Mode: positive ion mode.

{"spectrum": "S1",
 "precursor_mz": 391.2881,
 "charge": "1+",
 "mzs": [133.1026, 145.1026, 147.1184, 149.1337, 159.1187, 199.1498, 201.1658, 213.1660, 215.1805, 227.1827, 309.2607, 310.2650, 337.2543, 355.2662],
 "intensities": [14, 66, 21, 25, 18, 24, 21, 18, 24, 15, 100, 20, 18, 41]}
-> C24H38O4, seen as [M+H]+. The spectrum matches 12-Ketolithocholic acid, CC(CCC(=O)O)C1CCC2C3CCC4CC(O)CCC4(C)C3CC(=O)C12C (MSI level 2). Belongs to Lipids and lipid-like molecules > Steroids and steroid derivatives. Eluted at 5.7 min.
Peak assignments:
  133.1026 = C10H13+
  145.1026 = C11H13+
  147.1184 = C11H15+
  149.1337 = C11H17+
  159.1187 = C12H15+
  199.1498 = C15H19+
  201.1658 = C15H21+
  213.1660 = C16H21+
  215.1805 = C16H23+
  309.2607 = C23H33+ (loss of CH6O4)
  337.2543 = C24H33O+ (loss of 3 H2O)
  355.2662 = C24H35O2+ (loss of 2 H2O)

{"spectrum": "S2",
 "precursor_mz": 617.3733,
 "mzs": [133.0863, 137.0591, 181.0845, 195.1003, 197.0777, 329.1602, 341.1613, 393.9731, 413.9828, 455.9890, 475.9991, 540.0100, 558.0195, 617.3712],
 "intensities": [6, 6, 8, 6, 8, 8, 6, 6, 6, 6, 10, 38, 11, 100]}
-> Not annotated. Eluted at 6.8 min.

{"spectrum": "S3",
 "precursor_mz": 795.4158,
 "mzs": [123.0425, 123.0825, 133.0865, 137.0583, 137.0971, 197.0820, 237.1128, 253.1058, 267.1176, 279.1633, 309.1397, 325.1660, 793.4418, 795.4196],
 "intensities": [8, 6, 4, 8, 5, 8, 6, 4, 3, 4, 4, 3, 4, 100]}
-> Unknown. Eluted at 6.9 min.

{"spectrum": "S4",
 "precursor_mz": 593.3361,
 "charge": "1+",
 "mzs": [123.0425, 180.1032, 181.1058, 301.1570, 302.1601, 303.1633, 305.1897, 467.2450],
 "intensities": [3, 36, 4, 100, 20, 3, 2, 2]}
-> The ion is C33H45N4O6+. Likely class: Tetrapyrroles and derivatives. Eluted at 6.6 min.
Peak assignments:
  180.1032 = C10H14NO2+

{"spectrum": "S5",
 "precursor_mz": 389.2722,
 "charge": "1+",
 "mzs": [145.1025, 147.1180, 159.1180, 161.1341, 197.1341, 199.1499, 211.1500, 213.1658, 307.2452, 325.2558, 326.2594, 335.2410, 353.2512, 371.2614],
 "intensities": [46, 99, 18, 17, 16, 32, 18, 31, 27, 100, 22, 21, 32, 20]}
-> The ion is C24H37O4+. Likely class: Steroids and steroid derivatives. Eluted at 5.8 min.
Peak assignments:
  145.1025 = C11H13+
  147.1180 = C11H15+
  159.1180 = C12H15+
  161.1341 = C12H17+
  197.1341 = C15H17+
  199.1499 = C15H19+
  211.1500 = C16H19+
  213.1658 = C16H21+
  307.2452 = C23H31+ (loss of CH6O4)
  325.2558 = C23H33O+ (loss of CH2O2 + H2O)
  335.2410 = C24H31O+ (loss of 3 H2O)
  353.2512 = C24H33O2+ (loss of 2 H2O)
  371.2614 = C24H35O3+ (loss of H2O)

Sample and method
Species: Homo sapiens
Acquired on: maXis
Study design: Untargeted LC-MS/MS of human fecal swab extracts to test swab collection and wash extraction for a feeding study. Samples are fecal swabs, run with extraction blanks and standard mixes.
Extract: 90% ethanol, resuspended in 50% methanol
Material: feces (swab extract)
Method: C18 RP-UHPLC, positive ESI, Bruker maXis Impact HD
Study: feeding study
Repository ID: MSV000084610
